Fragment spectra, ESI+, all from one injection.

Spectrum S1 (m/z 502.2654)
57.0343=28
69.0341=69 [C4H5O+]
85.0289=95 [C4H5O2+]
87.0445=158 [C4H7O2+]
97.0289=222 [C5H5O2+]
115.0393=498 [C5H7O3+]
127.0392=42
133.0497=543 [C5H9O4+]
144.1018=77
145.0497=46 [C6H9O4+]
150.0760=94 [C5H12NO4+]
158.1174=22
173.1325=999 [C13H17+]
177.0514=20
178.0637=21
185.1326=46 [C14H17+]
187.1483=26
215.1433=219 [C15H19O+]
233.1528=39
239.1429=71 [C17H19O+]
241.0694=27
259.0829=23
277.0928=29
295.1051=28
299.1633=25
305.1747=51 [C18H25O4+]
426.7282=22
Likely formula C24H36O10 ([M+NH4]+, ion C24H40NO10+). (p = 0.98). Retention time: 334 s.

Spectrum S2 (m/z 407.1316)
60.0771=8
63.0676=10
92.1069=9
149.0209=157 [C6H6NaO3+]
281.0997=102 [C12H18NaO6+]
407.1311=999 [C18H24NaO9+ (precursor)]
The ion is C18H24NaO9+. (p = 0.94). Retention time: 334 s.

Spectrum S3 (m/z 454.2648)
57.0342=35
69.0342=185 [C4H5O+]
69.0705=64 [C5H9+]
71.0498=28
81.0342=22
85.0289=329 [C4H5O2+]
87.0446=390 [C4H7O2+]
91.0395=33
97.0288=414 [C5H5O2+]
109.0283=20
115.0392=959 [C5H7O3+]
127.0391=107
133.0496=999 [C5H9O4+]
143.1430=20
145.0494=244 [C6H9O4+]
150.0760=191 [C5H12NO4+]
153.1270=30
163.0601=48 [C6H11O5+]
167.1436=27
169.0497=34
183.1384=23
209.1537=50 [C13H21O2+]
221.1542=23
239.1642=26
241.0705=40
251.1641=21
259.0807=49
262.0400=16
269.1740=30
277.0919=23
396.0718=27
400.6831=19
Likely formula C20H36O10 ([M+NH4]+, ion C20H40NO10+). Class: Fatty Acyls. (p = 0.98). Retention time: 341 s.

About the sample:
Sample origin: Punica granatum
MS platform: Orbitrap Fusion
Material: leaf
Setting: botanical garden, adult live plants
Dataset: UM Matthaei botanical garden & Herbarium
Keywords: Plant peptides
